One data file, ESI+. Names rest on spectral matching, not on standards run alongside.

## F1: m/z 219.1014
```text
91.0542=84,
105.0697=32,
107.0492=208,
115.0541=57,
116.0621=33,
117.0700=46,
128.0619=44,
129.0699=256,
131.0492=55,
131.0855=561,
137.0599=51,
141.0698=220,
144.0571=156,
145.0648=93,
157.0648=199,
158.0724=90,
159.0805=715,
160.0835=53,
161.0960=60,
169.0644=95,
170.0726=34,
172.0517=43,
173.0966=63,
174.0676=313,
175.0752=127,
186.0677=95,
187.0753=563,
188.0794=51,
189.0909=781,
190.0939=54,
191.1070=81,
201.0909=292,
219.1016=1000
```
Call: Ion formula C13H15O3+; adduct and structure open. Elutes at 2.8 min.
Fragment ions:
  91.0542 C7H7+
  105.0697 C8H9+
  107.0492 C7H7O+
  115.0541 C9H7+
  117.0700 C9H9+
  129.0699 C10H9+
  131.0492 C9H7O+
  131.0855 C10H11+
  137.0599 C8H9O2+
  141.0698 C11H9+
  144.0571 C10H8O+•
  145.0648 C10H9O+
  157.0648 C11H9O+
  158.0724 C11H10O+•
  159.0805 C11H11O+
  161.0960 C11H13O+
  169.0644 C12H9O+
  173.0966 C12H13O+
  174.0676 C11H10O2+•
  175.0752 C11H11O2+
  186.0677 C12H10O2+•
  187.0753 C12H11O2+
  189.0909 C12H13O2+
  191.1070 C12H15O2+
  201.0909 C13H13O2+
  219.1016 C13H15O3+ (precursor)

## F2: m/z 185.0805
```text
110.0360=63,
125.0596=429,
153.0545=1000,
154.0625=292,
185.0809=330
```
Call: Putatively 3,4,5-Trimethoxyphenol (C9H12O4, [M+H]+): COc1cc(O)cc(OC)c1OC. Elutes at 2.9 min.
Fragment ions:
  125.0596 C7H9O2+
  153.0545 C8H9O3+
  154.0625 C8H10O3+•
  185.0809 C9H13O4+ (precursor)

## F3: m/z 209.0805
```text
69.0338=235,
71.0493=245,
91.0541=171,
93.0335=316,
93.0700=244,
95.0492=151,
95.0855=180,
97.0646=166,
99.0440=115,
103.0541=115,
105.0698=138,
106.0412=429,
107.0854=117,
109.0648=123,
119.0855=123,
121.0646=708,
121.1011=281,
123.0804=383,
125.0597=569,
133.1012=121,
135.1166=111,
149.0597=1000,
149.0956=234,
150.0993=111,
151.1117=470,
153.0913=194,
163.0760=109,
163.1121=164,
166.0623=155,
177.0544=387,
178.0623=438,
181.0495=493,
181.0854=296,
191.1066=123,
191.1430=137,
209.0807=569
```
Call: Ion formula C11H13O4+; adduct and structure open. Elutes at 2.9 min.
Fragment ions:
  69.0338 C4H5O+
  71.0493 C4H7O+
  91.0541 C7H7+
  93.0335 C6H5O+
  93.0700 C7H9+
  95.0492 C6H7O+
  95.0855 C7H11+
  97.0646 C6H9O+
  99.0440 C5H7O2+
  103.0541 C8H7+
  105.0698 C8H9+
  106.0412 C7H6O+•
  107.0854 C8H11+
  109.0648 C7H9O+
  119.0855 C9H11+
  121.0646 C8H9O+
  121.1011 C9H13+
  123.0804 C8H11O+
  125.0597 C7H9O2+
  149.0597 C9H9O2+
  153.0913 C9H13O2+
  163.0760 C10H11O2+
  166.0623 C9H10O3+•
  177.0544 C10H9O3+
  178.0623 C10H10O3+•
  181.0495 C9H9O4+
  181.0854 C10H13O3+
  209.0807 C11H13O4+ (precursor)

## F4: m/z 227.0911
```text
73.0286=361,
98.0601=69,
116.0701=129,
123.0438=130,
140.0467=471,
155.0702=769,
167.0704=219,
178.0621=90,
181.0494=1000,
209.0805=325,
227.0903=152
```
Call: Ion formula C11H15O5+; adduct and structure open. Likely class: Organooxygen compounds. Elutes at 2.9 min.
Fragment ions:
  73.0286 C3H5O2+
  123.0438 C7H7O2+
  140.0467 C7H8O3+•
  155.0702 C8H11O3+
  167.0704 C9H11O3+
  181.0494 C9H9O4+
  209.0805 C11H13O4+
  227.0903 C11H15O5+ (precursor)

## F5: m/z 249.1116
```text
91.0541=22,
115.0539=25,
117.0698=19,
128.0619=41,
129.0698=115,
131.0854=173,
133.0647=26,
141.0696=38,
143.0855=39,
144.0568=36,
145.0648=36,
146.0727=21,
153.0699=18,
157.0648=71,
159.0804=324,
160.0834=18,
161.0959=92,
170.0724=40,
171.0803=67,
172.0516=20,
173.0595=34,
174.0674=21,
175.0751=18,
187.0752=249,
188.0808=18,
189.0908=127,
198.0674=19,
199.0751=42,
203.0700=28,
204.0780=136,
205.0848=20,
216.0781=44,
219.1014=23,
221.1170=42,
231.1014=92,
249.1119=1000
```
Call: Ion formula C14H17O4+; adduct and structure open. Elutes at 2.9 min.
Fragment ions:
  91.0541 C7H7+
  115.0539 C9H7+
  117.0698 C9H9+
  128.0619 C10H8+•
  129.0698 C10H9+
  131.0854 C10H11+
  133.0647 C9H9O+
  141.0696 C11H9+
  143.0855 C11H11+
  144.0568 C10H8O+•
  145.0648 C10H9O+
  153.0699 C12H9+
  157.0648 C11H9O+
  159.0804 C11H11O+
  161.0959 C11H13O+
  170.0724 C12H10O+•
  171.0803 C12H11O+
  173.0595 C11H9O2+
  175.0751 C11H11O2+
  187.0752 C12H11O2+
  189.0908 C12H13O2+
  199.0751 C13H11O2+
  203.0700 C12H11O3+
  204.0780 C12H12O3+•
  216.0781 C13H12O3+•
  219.1014 C13H15O3+
  221.1170 C13H17O3+
  231.1014 C14H15O3+
  249.1119 C14H17O4+ (precursor)

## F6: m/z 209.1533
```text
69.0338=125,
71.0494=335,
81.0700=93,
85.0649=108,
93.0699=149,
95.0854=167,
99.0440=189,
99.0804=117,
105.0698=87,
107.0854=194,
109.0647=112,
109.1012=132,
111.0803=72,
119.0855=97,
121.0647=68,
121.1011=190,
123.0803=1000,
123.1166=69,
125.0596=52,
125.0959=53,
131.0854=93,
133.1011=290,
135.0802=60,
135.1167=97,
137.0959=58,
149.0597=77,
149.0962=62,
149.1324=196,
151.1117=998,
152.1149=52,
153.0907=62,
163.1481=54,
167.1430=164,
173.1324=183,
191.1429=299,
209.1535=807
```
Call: Likely formula C13H20O2 ([M+H]+, ion C13H21O2+). Elutes at 3.0 min.
Fragment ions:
  69.0338 C4H5O+
  71.0494 C4H7O+
  81.0700 C6H9+
  85.0649 C5H9O+
  93.0699 C7H9+
  95.0854 C7H11+
  99.0440 C5H7O2+
  99.0804 C6H11O+
  105.0698 C8H9+
  107.0854 C8H11+
  109.0647 C7H9O+
  109.1012 C8H13+
  111.0803 C7H11O+
  119.0855 C9H11+
  121.0647 C8H9O+
  121.1011 C9H13+
  123.0803 C8H11O+
  123.1166 C9H15+
  125.0596 C7H9O2+
  125.0959 C8H13O+
  131.0854 C10H11+
  133.1011 C10H13+
  135.0802 C9H11O+
  135.1167 C10H15+
  137.0959 C9H13O+
  149.0962 C10H13O+
  149.1324 C11H17+
  151.1117 C10H15O+
  153.0907 C9H13O2+
  163.1481 C12H19+
  167.1430 C11H19O+
  173.1324 C13H17+
  191.1429 C13H19O+
  209.1535 C13H21O2+ (precursor)
Ranked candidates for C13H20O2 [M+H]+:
  CC(=O)C=CC12OC1(C)CCCC2(C)C: 0.22
  3,5,5-trimethyl-4-(3-oxobutyl)cyclohex-2-en-1-one, CC(=O)CCC1C(C)=CC(=O)CC1(C)C: 0.09
  something else: 0.69

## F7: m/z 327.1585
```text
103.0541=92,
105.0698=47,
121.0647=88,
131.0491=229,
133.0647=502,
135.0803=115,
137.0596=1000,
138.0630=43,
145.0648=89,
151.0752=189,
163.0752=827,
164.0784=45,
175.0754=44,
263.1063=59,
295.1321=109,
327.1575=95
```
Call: Ion formula C20H23O4+; adduct and structure open. Elutes at 3.1 min.
Fragment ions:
  103.0541 C8H7+
  105.0698 C8H9+
  121.0647 C8H9O+
  131.0491 C9H7O+
  133.0647 C9H9O+
  135.0803 C9H11O+
  137.0596 C8H9O2+
  145.0648 C10H9O+
  151.0752 C9H11O2+
  163.0752 C10H11O2+
  175.0754 C11H11O2+
  263.1063 C18H15O2+
  295.1321 C19H19O3+
  327.1575 C20H23O4+ (precursor)
Ranked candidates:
  Secoisolariciresinol, COc1cc(CC(CO)C(CO)Cc2ccc(O)c(OC)c2)ccc1O as [M+H-2H2O]+: 0.30
  COc1ccc2c(c1)CC(C1COc3ccc(OC)cc3C1)CO2 as [M+H]+: 0.03
  something else: 0.67

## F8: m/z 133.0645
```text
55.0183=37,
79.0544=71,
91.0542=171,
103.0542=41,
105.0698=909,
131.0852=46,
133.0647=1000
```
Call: Ion formula C9H9O+; adduct and structure open. May be an in-source fragment of F7. Elutes at 3.1 min.
Fragment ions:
  55.0183 C3H3O+
  79.0544 C6H7+
  91.0542 C7H7+
  103.0542 C8H7+
  105.0698 C8H9+
  133.0647 C9H9O+ (precursor)

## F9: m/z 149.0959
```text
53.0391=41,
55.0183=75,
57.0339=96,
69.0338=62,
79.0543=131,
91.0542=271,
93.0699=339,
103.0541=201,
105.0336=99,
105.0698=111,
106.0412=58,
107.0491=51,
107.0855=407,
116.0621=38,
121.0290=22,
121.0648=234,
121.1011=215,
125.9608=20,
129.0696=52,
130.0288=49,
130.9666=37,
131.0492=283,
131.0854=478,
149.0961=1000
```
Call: Ion formula C10H13O+; adduct and structure open. Elutes at 3.1 min.
Fragment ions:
  53.0391 C4H5+
  55.0183 C3H3O+
  57.0339 C3H5O+
  69.0338 C4H5O+
  79.0543 C6H7+
  91.0542 C7H7+
  93.0699 C7H9+
  103.0541 C8H7+
  105.0336 C7H5O+
  105.0698 C8H9+
  106.0412 C7H6O+•
  107.0491 C7H7O+
  107.0855 C8H11+
  121.0648 C8H9O+
  121.1011 C9H13+
  131.0854 C10H11+
  149.0961 C10H13O+ (precursor)

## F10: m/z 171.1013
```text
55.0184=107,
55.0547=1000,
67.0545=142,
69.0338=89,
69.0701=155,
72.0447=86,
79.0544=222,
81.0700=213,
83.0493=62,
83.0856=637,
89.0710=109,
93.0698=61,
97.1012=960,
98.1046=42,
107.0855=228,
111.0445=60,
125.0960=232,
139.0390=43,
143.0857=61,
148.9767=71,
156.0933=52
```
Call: Ion formula C9H15O3+; adduct and structure open. Elutes at 3.1 min.
Fragment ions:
  55.0184 C3H3O+
  55.0547 C4H7+
  67.0545 C5H7+
  69.0338 C4H5O+
  69.0701 C5H9+
  79.0544 C6H7+
  81.0700 C6H9+
  83.0493 C5H7O+
  83.0856 C6H11+
  93.0698 C7H9+
  97.1012 C7H13+
  107.0855 C8H11+
  111.0445 C6H7O2+
  125.0960 C8H13O+

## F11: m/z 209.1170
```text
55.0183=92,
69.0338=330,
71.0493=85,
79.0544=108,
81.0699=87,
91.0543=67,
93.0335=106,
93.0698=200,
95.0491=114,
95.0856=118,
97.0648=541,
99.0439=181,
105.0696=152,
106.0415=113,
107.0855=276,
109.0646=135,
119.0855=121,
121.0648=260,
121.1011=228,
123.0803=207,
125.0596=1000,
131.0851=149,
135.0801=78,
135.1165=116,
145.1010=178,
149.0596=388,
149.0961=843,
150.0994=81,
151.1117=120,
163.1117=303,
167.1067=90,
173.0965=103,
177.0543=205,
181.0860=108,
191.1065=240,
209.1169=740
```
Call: Ion formula C12H17O3+; adduct and structure open. Elutes at 3.1 min.
Fragment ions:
  55.0183 C3H3O+
  69.0338 C4H5O+
  71.0493 C4H7O+
  79.0544 C6H7+
  81.0699 C6H9+
  91.0543 C7H7+
  93.0335 C6H5O+
  93.0698 C7H9+
  95.0491 C6H7O+
  95.0856 C7H11+
  97.0648 C6H9O+
  99.0439 C5H7O2+
  105.0696 C8H9+
  106.0415 C7H6O+•
  107.0855 C8H11+
  109.0646 C7H9O+
  119.0855 C9H11+
  121.0648 C8H9O+
  121.1011 C9H13+
  123.0803 C8H11O+
  125.0596 C7H9O2+
  131.0851 C10H11+
  135.0801 C9H11O+
  135.1165 C10H15+
  145.1010 C11H13+
  149.0596 C9H9O2+
  149.0961 C10H13O+
  151.1117 C10H15O+
  163.1117 C11H15O+
  167.1067 C10H15O2+
  173.0965 C12H13O+
  181.0860 C10H13O3+
  191.1065 C12H15O2+
  209.1169 C12H17O3+ (precursor)

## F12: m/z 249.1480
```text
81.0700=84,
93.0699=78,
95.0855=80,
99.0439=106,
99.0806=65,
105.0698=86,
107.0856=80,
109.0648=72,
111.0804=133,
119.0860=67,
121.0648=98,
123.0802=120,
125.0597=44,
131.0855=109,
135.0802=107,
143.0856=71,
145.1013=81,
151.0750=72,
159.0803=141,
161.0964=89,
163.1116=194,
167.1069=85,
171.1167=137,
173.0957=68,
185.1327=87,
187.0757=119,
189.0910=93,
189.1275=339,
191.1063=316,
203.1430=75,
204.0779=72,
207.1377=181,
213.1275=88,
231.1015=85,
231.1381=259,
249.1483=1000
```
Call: Ion formula C15H21O3+; adduct and structure open. Elutes at 3.2 min.
Fragment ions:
  81.0700 C6H9+
  93.0699 C7H9+
  95.0855 C7H11+
  99.0439 C5H7O2+
  99.0806 C6H11O+
  105.0698 C8H9+
  107.0856 C8H11+
  109.0648 C7H9O+
  111.0804 C7H11O+
  119.0860 C9H11+
  121.0648 C8H9O+
  123.0802 C8H11O+
  125.0597 C7H9O2+
  131.0855 C10H11+
  135.0802 C9H11O+
  143.0856 C11H11+
  145.1013 C11H13+
  151.0750 C9H11O2+
  159.0803 C11H11O+
  161.0964 C11H13O+
  163.1116 C11H15O+
  167.1069 C10H15O2+
  171.1167 C13H15+
  173.0957 C12H13O+
  185.1327 C14H17+
  187.0757 C12H11O2+
  189.0910 C12H13O2+
  189.1275 C13H17O+
  191.1063 C12H15O2+
  203.1430 C14H19O+
  207.1377 C13H19O2+
  213.1275 C15H17O+
  231.1381 C15H19O2+
  249.1483 C15H21O3+ (precursor)

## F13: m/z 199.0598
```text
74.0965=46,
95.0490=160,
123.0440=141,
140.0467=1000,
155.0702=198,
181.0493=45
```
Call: Level 2: Syringic acid | C9H10O5 | [M+H]+ | O=C(O)c1cc(OC)c(O)c(OC)c1. Elutes at 3.5 min.
Fragment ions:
  95.0490 C6H7O+
  123.0440 C7H7O2+
  140.0467 C7H8O3+•
  155.0702 C8H11O3+
  181.0493 C9H9O4+

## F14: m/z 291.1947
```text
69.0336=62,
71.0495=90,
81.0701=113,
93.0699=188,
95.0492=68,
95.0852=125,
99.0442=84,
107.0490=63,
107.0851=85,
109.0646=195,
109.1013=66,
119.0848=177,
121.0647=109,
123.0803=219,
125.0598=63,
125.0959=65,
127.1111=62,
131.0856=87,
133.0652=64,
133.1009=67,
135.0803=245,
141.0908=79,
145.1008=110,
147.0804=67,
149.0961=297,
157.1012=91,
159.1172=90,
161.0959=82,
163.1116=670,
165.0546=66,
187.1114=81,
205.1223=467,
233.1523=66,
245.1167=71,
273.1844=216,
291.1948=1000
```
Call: Ion formula C18H27O3+; adduct and structure open. Elutes at 3.5 min.
Fragment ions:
  69.0336 C4H5O+
  71.0495 C4H7O+
  81.0701 C6H9+
  93.0699 C7H9+
  95.0492 C6H7O+
  95.0852 C7H11+
  99.0442 C5H7O2+
  107.0490 C7H7O+
  107.0851 C8H11+
  109.0646 C7H9O+
  109.1013 C8H13+
  119.0848 C9H11+
  121.0647 C8H9O+
  123.0803 C8H11O+
  125.0598 C7H9O2+
  125.0959 C8H13O+
  127.1111 C8H15O+
  131.0856 C10H11+
  133.0652 C9H9O+
  133.1009 C10H13+
  135.0803 C9H11O+
  141.0908 C8H13O2+
  145.1008 C11H13+
  147.0804 C10H11O+
  149.0961 C10H13O+
  157.1012 C12H13+
  159.1172 C12H15+
  161.0959 C11H13O+
  163.1116 C11H15O+
  165.0546 C9H9O3+
  187.1114 C13H15O+
  205.1223 C13H17O2+
  273.1844 C18H25O2+
  291.1948 C18H27O3+ (precursor)

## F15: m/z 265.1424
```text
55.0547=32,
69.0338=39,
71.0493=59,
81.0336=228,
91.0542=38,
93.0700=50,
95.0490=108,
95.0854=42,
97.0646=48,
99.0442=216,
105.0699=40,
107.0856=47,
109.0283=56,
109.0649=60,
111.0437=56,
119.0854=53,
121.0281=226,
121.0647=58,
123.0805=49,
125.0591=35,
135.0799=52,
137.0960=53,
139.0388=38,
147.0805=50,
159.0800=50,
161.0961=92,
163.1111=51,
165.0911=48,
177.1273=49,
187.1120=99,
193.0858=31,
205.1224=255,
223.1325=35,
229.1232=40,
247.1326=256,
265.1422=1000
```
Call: Ion formula C15H21O4+; adduct and structure open. Elutes at 3.5 min.
Fragment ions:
  55.0547 C4H7+
  69.0338 C4H5O+
  71.0493 C4H7O+
  81.0336 C5H5O+
  91.0542 C7H7+
  93.0700 C7H9+
  95.0490 C6H7O+
  95.0854 C7H11+
  97.0646 C6H9O+
  99.0442 C5H7O2+
  105.0699 C8H9+
  107.0856 C8H11+
  109.0283 C6H5O2+
  109.0649 C7H9O+
  111.0437 C6H7O2+
  119.0854 C9H11+
  121.0281 C7H5O2+
  121.0647 C8H9O+
  123.0805 C8H11O+
  125.0591 C7H9O2+
  135.0799 C9H11O+
  137.0960 C9H13O+
  139.0388 C7H7O3+
  147.0805 C10H11O+
  159.0800 C11H11O+
  161.0961 C11H13O+
  163.1111 C11H15O+
  165.0911 C10H13O2+
  177.1273 C12H17O+
  187.1120 C13H15O+
  193.0858 C11H13O3+
  205.1224 C13H17O2+
  223.1325 C13H19O3+
  247.1326 C15H19O3+
  265.1422 C15H21O4+ (precursor)

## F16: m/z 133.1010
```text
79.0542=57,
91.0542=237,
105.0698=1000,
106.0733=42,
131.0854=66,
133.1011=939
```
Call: Ion formula C10H13+; adduct and structure open. Elutes at 3.5 min.
Fragment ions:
  79.0542 C6H7+
  91.0542 C7H7+
  105.0698 C8H9+
  133.1011 C10H13+ (precursor)

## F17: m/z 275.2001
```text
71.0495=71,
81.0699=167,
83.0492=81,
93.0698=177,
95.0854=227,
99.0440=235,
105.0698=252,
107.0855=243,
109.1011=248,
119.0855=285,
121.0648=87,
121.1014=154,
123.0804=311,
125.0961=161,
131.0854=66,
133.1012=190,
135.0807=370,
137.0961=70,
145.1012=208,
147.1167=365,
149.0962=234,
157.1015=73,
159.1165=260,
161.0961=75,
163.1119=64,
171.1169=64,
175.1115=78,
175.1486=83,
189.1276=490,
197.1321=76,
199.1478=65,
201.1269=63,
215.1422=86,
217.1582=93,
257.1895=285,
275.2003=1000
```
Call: Ion formula C18H27O2+; adduct and structure open. Elutes at 3.6 min.
Fragment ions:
  71.0495 C4H7O+
  81.0699 C6H9+
  83.0492 C5H7O+
  93.0698 C7H9+
  95.0854 C7H11+
  99.0440 C5H7O2+
  105.0698 C8H9+
  107.0855 C8H11+
  109.1011 C8H13+
  119.0855 C9H11+
  121.0648 C8H9O+
  121.1014 C9H13+
  123.0804 C8H11O+
  125.0961 C8H13O+
  131.0854 C10H11+
  133.1012 C10H13+
  135.0807 C9H11O+
  137.0961 C9H13O+
  145.1012 C11H13+
  147.1167 C11H15+
  149.0962 C10H13O+
  157.1015 C12H13+
  159.1165 C12H15+
  161.0961 C11H13O+
  163.1119 C11H15O+
  171.1169 C13H15+
  175.1115 C12H15O+
  175.1486 C13H19+
  189.1276 C13H17O+
  197.1321 C15H17+
  199.1478 C15H19+
  201.1269 C14H17O+
  215.1422 C15H19O+
  217.1582 C15H21O+
  257.1895 C18H25O+
  275.2003 C18H27O2+ (precursor)

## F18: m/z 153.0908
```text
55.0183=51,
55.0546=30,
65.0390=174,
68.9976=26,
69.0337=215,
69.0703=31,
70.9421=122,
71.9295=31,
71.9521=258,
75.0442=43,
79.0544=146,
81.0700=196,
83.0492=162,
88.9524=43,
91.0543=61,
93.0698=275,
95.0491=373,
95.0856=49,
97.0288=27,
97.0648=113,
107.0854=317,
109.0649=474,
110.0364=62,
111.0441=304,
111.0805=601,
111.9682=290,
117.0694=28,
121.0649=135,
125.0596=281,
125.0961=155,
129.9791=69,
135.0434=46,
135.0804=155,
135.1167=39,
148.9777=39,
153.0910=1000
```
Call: Ion formula C9H13O2+; adduct and structure open. Elutes at 3.6 min.
Fragment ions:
  55.0183 C3H3O+
  55.0546 C4H7+
  65.0390 C5H5+
  68.9976 C3HO2+
  69.0337 C4H5O+
  69.0703 C5H9+
  75.0442 C3H7O2+
  79.0544 C6H7+
  81.0700 C6H9+
  83.0492 C5H7O+
  91.0543 C7H7+
  93.0698 C7H9+
  95.0491 C6H7O+
  95.0856 C7H11+
  97.0288 C5H5O2+
  97.0648 C6H9O+
  107.0854 C8H11+
  109.0649 C7H9O+
  110.0364 C6H6O2+•
  111.0441 C6H7O2+
  111.0805 C7H11O+
  117.0694 C9H9+
  121.0649 C8H9O+
  125.0596 C7H9O2+
  125.0961 C8H13O+
  135.0804 C9H11O+
  153.0910 C9H13O2+ (precursor)

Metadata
Species: Homo sapiens
Instrument: Q Exactive
Study design: Human stool metabolomics from healthy adults sampled at baseline and during sleep restriction or sleep loss. Samples were collected at two visits, with repeated injections of each sample. Blanks, wash runs and a standard mix serve as controls.
Method: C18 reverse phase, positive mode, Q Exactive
Treatment: sleep restriction/sleep loss
Time: visit 2
Material: stool
Extract: ethanol-water (9:1)
Study: ONR Primary - Stool
Keywords: metabolomics, GNPS, Humans, Sleep
